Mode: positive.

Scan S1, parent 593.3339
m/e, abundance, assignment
180.1014, 39, C10H14NO2+
181.1060, 4, 
242.1393, 2, 
259.1505, 2, 
273.1589, 3, 
293.2048, 5, C13H29N2O5+
299.1417, 3, 
300.1421, 5, C14H22NO6+
301.1541, 100, C17H21N2O3+
302.1579, 22, 
303.1581, 3, 
305.1863, 3, 
343.1642, 6, C19H23N2O4+
-> Ion C33H45N4O6+, likely [M+H]+ of C33H44N4O6; structure open. Class: Tetrapyrroles and derivatives. Confidence 0.98. RT 9.5 min.
Possible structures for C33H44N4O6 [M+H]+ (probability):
- 0.45 Urobilinogen, CCC1=C(C)C(Cc2[nH]c(Cc3[nH]c(CC4NC(=O)C(C)=C4CC)c(C)c3CCC(=O)O)c(CCC(=O)O)c2C)NC1=O
- 0.55 other

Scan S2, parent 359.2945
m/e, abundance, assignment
95.0849, 37, C7H11+
105.0690, 18, C8H9+
107.0849, 42, C8H11+
109.1009, 38, C8H13+
119.0860, 14, 
121.1004, 49, C9H13+
123.1160, 16, C9H15+
133.1001, 31, C10H13+
135.1163, 100, C10H15+
145.1012, 18, C11H13+
147.1156, 26, C11H15+
149.1315, 82, C11H17+
151.1100, 16, C10H15O+
153.0901, 13, C9H13O2+
159.1161, 23, C12H15+
161.1307, 22, C12H17+
163.1117, 18, C11H15O+
163.1472, 51, C12H19+
167.1046, 14, 
175.1468, 14, C13H19+
177.1270, 26, C12H17O+
177.1628, 19, C13H21+
181.1216, 16, C11H17O2+
187.1475, 16, C14H19+
189.1635, 31, C14H21+
195.1373, 32, C12H19O2+
203.1789, 13, C15H23+
209.1532, 14, C13H21O2+
217.1944, 14, C16H25+
235.1661, 15, 
249.1834, 28, C16H25O2+
263.1989, 26, C17H27O2+ loss of C7H12
277.2165, 15, 
323.2711, 16, C24H35+ loss of 2 H2O
341.2849, 13, 
359.2944, 42, C24H39O2+ (precursor)
-> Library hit: Lithocholic acid; C24H40O3; [M+H-H2O]+; CC(CCC(=O)O)C1CCC2C3CCC4CC(O)CCC4(C)C3CCC12C. RT 9.7 min.

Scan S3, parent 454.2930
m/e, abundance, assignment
98.9828, 3, 
109.1018, 5, 
135.1173, 2, 
155.0095, 10, C3H8O5P+
165.0978, 2, 
173.0192, 5, C3H10O6P+
239.2350, 3, 
257.2465, 3, 
282.2780, 17, C18H36NO+
283.2818, 4, 
313.2720, 100, C19H37O3+
314.2761, 23, 
315.2777, 3, 
393.2421, 3, 
-> LPE 16:0, C21H44NO7P, [M+H]+; lysophosphatidylethanolamine by its class-specific fragments. The spectrum gives chain length, not branching or attachment site. RT 9.1 min.

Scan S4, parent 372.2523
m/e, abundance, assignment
95.0843, 13, C7H11+
103.0542, 16, C8H7+
107.0825, 8, 
119.0843, 9, C9H11+
123.0442, 100, C7H7O2+
129.0689, 18, C10H9+
131.0487, 47, C9H7O+
133.0611, 15, 
133.0987, 8, 
135.0569, 10, 
137.0218, 24, C7H5O3+
137.0608, 10, 
145.0640, 16, C10H9O+
147.0435, 13, C9H7O2+
147.0783, 10, 
148.0500, 8, 
149.0586, 40, C9H9O2+
150.0622, 8, 
151.0710, 9, 
157.0636, 18, C11H9O+
159.1191, 9, 
160.0806, 12, 
161.0584, 18, C10H9O2+
163.0756, 21, 
165.1117, 7, 
171.0791, 13, C12H11O+
175.0748, 20, C11H11O2+
177.1262, 16, C12H17O+
183.0797, 9, C13H11O+
185.1003, 8, 
189.0902, 18, C12H13O2+
250.2179, 21, 
271.1707, 13, 
299.1591, 10, 
330.2395, 8, C21H32NO2+ loss of C2H2O
372.2522, 33, C23H34NO3+ (precursor)
-> Ion formula C23H34NO3+; adduct and structure open. Confidence 0.99. RT 9.0 min.

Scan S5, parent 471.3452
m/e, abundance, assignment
95.0845, 4, C7H11+
98.9834, 4, 
107.0856, 4, C8H11+
109.1019, 3, 
119.0861, 6, 
121.1020, 4, 
123.1178, 4, 
133.0993, 4, 
135.1163, 9, C10H15+
137.0955, 4, 
149.0933, 9, 
149.1321, 3, C11H17+
155.0093, 10, 
159.1151, 3, 
161.1361, 4, 
171.1160, 5, 
173.1299, 7, 
175.1469, 4, C13H19+
177.1628, 7, C13H21+
189.1620, 10, C14H21+
217.1568, 8, C15H21O+
218.1617, 4, 
229.1482, 4, 
235.1669, 15, C15H23O2+
245.1544, 4, 
263.1644, 5, 
271.2040, 5, C19H27O+
285.2197, 3, 
317.2096, 14, C20H29O3+
318.2125, 7, 
329.2020, 3, 
387.1501, 4, 
407.3277, 6, C29H43O+ loss of CH2O2 + H2O
409.3493, 4, 
425.3401, 6, C29H45O2+ loss of CH2O2
471.3471, 100, C30H47O4+ (precursor)
-> C30H46O4, [M+H]+: enoxolone or an isomer (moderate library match). OC(=O)C1(C)CCC2(C)CCC3(C)C(=CC(=O)C4C5(C)CCC(O)C(C)(C)C5CCC43C)C2C1 Ambiguous: CC1(C(=O)O)CCC2(C)CCC3(C)C(=C2C1)CC(=O)C1C2(C)CCC(O)C(C)(C)C2CCC13C fits too. RT 9.8 min.

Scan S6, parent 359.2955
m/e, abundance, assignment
91.0537, 9, C7H7+
93.0699, 13, C7H9+
95.0849, 27, C7H11+
105.0693, 10, C8H9+
107.0853, 43, C8H11+
109.1008, 50, C8H13+
119.0845, 13, C9H11+
121.1010, 53, C9H13+
123.1160, 14, C9H15+
133.1007, 28, C10H13+
135.1161, 100, C10H15+
136.1199, 9, 
145.1008, 11, C11H13+
147.1160, 28, C11H15+
149.0952, 10, C10H13O+
149.1319, 67, C11H17+
151.1109, 17, C10H15O+
159.1156, 15, C12H15+
161.1309, 18, C12H17+
163.1116, 9, C11H15O+
163.1477, 43, C12H19+
167.1062, 10, C10H15O2+
173.1326, 10, C13H17+
175.1465, 13, C13H19+
177.1261, 15, C12H17O+
177.1640, 22, 
181.1216, 13, C11H17O2+
189.1626, 19, C14H21+
191.1424, 13, C13H19O+
195.1377, 18, C12H19O2+
203.1793, 12, C15H23+
209.1520, 11, C13H21O2+
249.1831, 17, C16H25O2+
263.1997, 11, C17H27O2+ loss of C7H12
323.2738, 12, 
359.2929, 37, C24H39O2+ (precursor)
-> Ion formula C24H39O2+; adduct and structure open. Class: Steroids and steroid derivatives. May be an in-source fragment. Confidence 1.00. RT 9.9 min.

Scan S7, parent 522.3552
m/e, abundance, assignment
104.1060, 20, C5H14NO+
124.9993, 7, C2H6O4P+
184.0729, 100, C5H15NO4P+
185.0769, 9, 
258.1065, 4, 
339.2892, 4, 
504.3462, 3, 
522.3548, 14, C26H53NO7P+ (precursor)
-> lysophosphatidylcholine; LPC 18:1; C26H52NO7P; [M+H]+. The chain is known only by its carbons and double bonds. RT 9.4 min.

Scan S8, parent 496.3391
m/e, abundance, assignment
104.1066, 16, C5H14NO+
124.9989, 7, C2H6O4P+
166.0629, 3, 
184.0727, 100, C5H15NO4P+
185.0757, 5, 
186.0778, 2, 
258.1090, 4, 
313.2698, 5, 
478.3256, 5, C24H49NO6P+ loss of H2O
496.3386, 13, C24H51NO7P+ (precursor)
-> LPC 16:0, C24H50NO7P, [M+H]+; lysophosphatidylcholine by its class-specific fragments. The spectrum gives chain length, not branching or attachment site. RT 9.1 min.

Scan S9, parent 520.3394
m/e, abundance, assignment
104.1063, 38, C5H14NO+
111.1064, 3, 
120.0839, 6, 
121.1054, 3, 
124.9988, 10, C2H6O4P+
133.1022, 5, 
135.1164, 4, 
157.1043, 3, 
159.1171, 5, 
161.1488, 3, 
162.1420, 4, 
166.0860, 4, C9H12NO2+
184.0727, 100, C5H15NO4P+
185.0744, 10, 
192.0406, 3, 
215.1805, 3, 
241.1911, 4, 
258.1120, 4, 
281.1341, 3, 
285.1042, 4, 
295.1447, 3, 
322.2692, 3, 
337.2795, 5, 
343.1601, 4, 
358.2897, 4, 
386.1263, 3, 
397.2197, 3, 
429.3272, 6, 
478.0676, 3, 
502.3266, 8, C26H49NO6P+ loss of H2O
503.3441, 6, 
504.3398, 4, 
517.3362, 5, 
517.3434, 3, 
518.3347, 7, 
520.3398, 10, 
-> [M+H]+ of LPC 18:2, C26H50NO7P (rule-based lipid annotation). Double-bond position and branching are not determined. RT 8.9 min.

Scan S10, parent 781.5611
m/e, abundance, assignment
195.1374, 3, 
215.1788, 2, 
221.1523, 3, 
229.1946, 2, 
243.2100, 3, 
247.1678, 3, 
321.2567, 3, 
337.2517, 12, C24H33O+
338.2556, 3, 
339.2674, 9, C24H35O+
355.2629, 35, C24H35O2+
356.2657, 8, 
357.2789, 100, C24H37O2+
358.2817, 13, 
373.2734, 19, C24H37O3+
374.2767, 4, 
375.2863, 4, 
-> Ion formula C48H77O8+; adduct and structure open. Confidence 0.98. RT 8.4 min.
Possible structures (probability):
- 0.10 7alpha-hydroxy-3-oxo-5beta-cholan-24-oate, CC(CCC(=O)O)C1CCC2C3C(O)CC4CC(=O)CCC4(C)C3CCC12C as [2M+H]+
- 0.05 CC(CCC(=O)O)C1CCC2C3C(O)CC4CC(OC(=O)CCC(C)C5CCC6C7C(O)CC8CC(O)CCC8(C)C7CC(=O)C56C)CCC4(C)C3CCC12C as [M+H]+
- 0.04 12alpha-hydroxy-3-oxo-5beta-cholan-24-oate, CC(CCC(=O)O)C1CCC2C3CCC4CC(=O)CCC4(C)C3CC(O)C12C as [2M+H]+
- 0.81 other

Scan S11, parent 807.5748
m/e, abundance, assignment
357.2782, 12, C24H37O2+
358.2796, 5, 
415.2820, 100, 
416.2849, 26, 
417.2889, 4, 
433.2912, 10, 
434.2953, 3, 
608.4243, 2, 
608.9221, 2, 
-> Ion formula C48H80NaO8+; adduct and structure open. Confidence 1.00. RT 8.3 min.

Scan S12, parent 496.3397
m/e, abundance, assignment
104.1066, 20, C5H14NO+
124.9997, 6, C2H6O4P+
166.0624, 3, 
184.0728, 100, C5H15NO4P+
185.0766, 6, 
258.1102, 3, 
313.2714, 7, C19H37O3+
478.3265, 4, C24H49NO6P+ loss of H2O
496.3392, 15, C24H51NO7P+ (precursor)
-> LPC 16:0, C24H50NO7P, [M+H]+; lysophosphatidylcholine by its class-specific fragments. Branching and the place of the chain on the backbone are not determined. RT 9.1 min.

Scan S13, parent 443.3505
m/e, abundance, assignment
95.0818, 8, 
107.0860, 14, 
109.0980, 9, 
121.0686, 10, 
121.1011, 26, C9H13+
123.1181, 8, 
133.0998, 9, C10H13+
135.1162, 18, C10H15+
145.0988, 9, 
147.1158, 20, C11H15+
149.0950, 17, C10H13O+
149.1315, 21, C11H17+
161.1327, 30, 
163.1464, 15, C12H19+
173.1311, 10, C13H17+
175.1486, 32, 
177.1632, 24, C13H21+
187.1483, 12, 
189.1612, 16, 
203.1790, 15, C15H23+
205.1206, 9, C13H17O2+
227.1780, 10, C17H23+
231.1724, 19, C16H23O+
232.1744, 10, 
245.1870, 12, 
247.1691, 12, C16H23O2+
249.1850, 25, C16H25O2+
263.1991, 9, C17H27O2+
285.2250, 14, 
297.2273, 11, 
303.2297, 29, C20H31O2+
304.2374, 11, C20H32O2+•
407.3226, 12, 
415.3312, 13, 
425.3384, 38, C29H45O2+ loss of H2O
443.3505, 100, C29H47O3+ (precursor)
-> Ion formula C29H47O3+; adduct and structure open. Confidence 0.98. RT 9.2 min.

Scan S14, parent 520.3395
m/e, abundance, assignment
98.9838, 3, 
104.1063, 18, C5H14NO+
121.0989, 3, 
124.9999, 8, C2H6O4P+
166.0591, 4, 
168.1034, 2, 
175.1455, 3, 
184.0731, 100, C5H15NO4P+
185.0758, 6, 
251.1411, 2, 
337.2671, 2, 
338.2808, 3, 
502.3321, 5, 
518.3508, 3, 
520.3370, 16, C26H51NO7P+ (precursor)
-> Fragments are those of a lysophosphatidylcholine. Mass fits LPC 18:2, C26H50NO7P, as [M+H]+. RT 8.8 min.

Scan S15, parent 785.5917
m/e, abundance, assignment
195.1370, 3, 
215.1779, 3, 
221.1523, 2, 
229.1934, 2, 
243.2096, 2, 
247.1688, 2, 
321.2564, 3, 
337.2504, 3, 
339.2671, 8, C24H35O+
340.2701, 3, 
355.2624, 11, C24H35O2+
356.2659, 3, 
357.2788, 100, C24H37O2+
358.2816, 24, 
359.2831, 3, 
373.2722, 5, C24H37O3+
375.2878, 3, 
-> Ion formula C48H81O8+; adduct and structure open. Confidence 1.00. RT 8.4 min.
Possible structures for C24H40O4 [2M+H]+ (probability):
- 0.30 Deoxycholic acid, CC(CCC(=O)O)C1CCC2C3CCC4CC(O)CCC4(C)C3CC(O)C12C
- 0.13 ChenoDeoxyCholic acid, CC(CCC(=O)O)C1CCC2C3C(O)CC4CC(O)CCC4(C)C3CCC12C
- 0.05 Hyodeoxycholic acid, CC(CCC(=O)O)C1CCC2C3CC(O)C4CC(O)CCC4(C)C3CCC12C
- 0.04 CC(CCC(=O)O)C1CCC2C3CCC4CC(O)CCC4(C)C3C(O)CC12C
- 0.03 1beta,3alpha-Dihydroxy-5beta-cholan-24-oic Acid, CC(CCC(=O)O)C1CCC2C3CCC4CC(O)CC(O)C4(C)C3CCC12C
- 0.45 other

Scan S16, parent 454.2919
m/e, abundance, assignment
107.0882, 3, 
110.1029, 3, 
113.8383, 3, 
119.0852, 5, C9H11+
137.1168, 3, 
142.0533, 3, 
149.0311, 3, 
155.0104, 14, C3H8O5P+
163.0188, 3, 
163.1065, 3, 
173.0435, 3, 
173.1376, 3, 
198.0529, 4, 
201.1255, 4, 
207.1395, 3, 
211.1535, 3, 
216.0620, 4, 
237.1529, 3, 
238.0967, 3, 
239.2399, 6, 
255.2110, 5, 
257.2486, 5, 
261.1856, 3, 
282.2766, 17, C18H36NO+
283.2854, 4, 
291.1925, 3, 
293.2297, 4, 
297.0989, 4, 
313.1986, 3, 
313.2724, 100, C19H37O3+
314.0435, 3, 
314.2758, 29, 
315.2836, 3, 
315.3340, 3, 
339.1561, 3, 
419.3318, 5, 
-> Level 3: LPE 16:0 | C21H44NO7P | [M+H]+. RT 9.0 min.

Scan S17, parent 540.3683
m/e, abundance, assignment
103.0532, 6, 
120.0805, 59, C8H10N+
121.0844, 7, 
121.0985, 5, 
133.1000, 8, C10H13+
135.1162, 5, C10H15+
147.1160, 7, C11H15+
149.0589, 7, C9H9O2+
149.1335, 6, 
159.1153, 10, C12H15+
161.1315, 11, C12H17+
166.0858, 100, C9H12NO2+
167.0891, 9, 
175.1468, 6, C13H19+
177.1266, 5, C12H17O+
189.1616, 6, 
201.1624, 9, C15H21+
211.1490, 8, 
213.1636, 6, C16H21+
215.1788, 12, C16H23+
225.1628, 10, C17H21+
227.1784, 8, C17H23+
229.1573, 15, C16H21O+
229.1959, 6, 
241.1930, 5, C18H25+
243.1749, 5, 
248.1273, 11, C14H18NO3+
253.1931, 5, 
297.2188, 6, C21H29O+
297.2538, 6, 
321.2567, 34, C24H33+
322.2596, 7, 
339.2677, 40, C24H35O+
340.2699, 16, 
504.3467, 37, C33H46NO3+ loss of 2 H2O
505.3493, 15, 
-> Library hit: Phe-DCA; C33H49NO5; [M+H]+; CC(CCC(=O)NC(Cc1ccccc1)C(=O)O)C1CCC2C3CCC4CC(O)CCC4(C)C3CC(O)C12C. The spectrum does not separate it from Phenylalanine conjugated chenodeoxycholic acid (CC(CCC(=O)NC(Cc1ccccc1)C(=O)O)C1CCC2C3C(O)CC4CC(O)CCC4(C)C3CCC12C). RT 8.9 min.

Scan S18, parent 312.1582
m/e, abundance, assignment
89.0493, 7, 
103.0531, 8, C8H7+
105.0360, 6, 
112.0756, 7, C6H10NO+
124.1108, 5, C8H14N+
125.0004, 6, 
131.0473, 15, 
135.0494, 7, 
135.1128, 6, 
138.0932, 8, 
140.0020, 5, 
141.0691, 83, C11H9+
142.0730, 13, 
153.0636, 5, 
156.0965, 5, 
161.0609, 10, 
164.1399, 5, 
169.0634, 100, C12H9O+
170.0675, 13, 
174.0490, 6, 
187.0693, 5, 
188.0807, 6, 
197.0585, 39, C13H9O2+
198.0595, 5, 
199.0752, 26, C13H11O2+
200.0812, 7, 
201.1818, 5, 
213.1659, 5, 
227.0678, 59, C14H11O3+ loss of C5H11N
228.0683, 7, 
233.0839, 6, 
245.1443, 6, 
256.0723, 6, 
257.1326, 6, 
269.1363, 5, 
289.1559, 6, 
-> Ion formula C19H22NO3+; adduct and structure open. Class: Benzodioxoles. Confidence 1.00. RT 8.5 min.

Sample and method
Listed for the study as a whole: Homo sapiens, Rattus norvegicus
Acquired on: maXis
Preparation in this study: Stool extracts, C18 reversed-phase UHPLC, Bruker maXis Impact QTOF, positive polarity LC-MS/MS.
Material: stool
Method: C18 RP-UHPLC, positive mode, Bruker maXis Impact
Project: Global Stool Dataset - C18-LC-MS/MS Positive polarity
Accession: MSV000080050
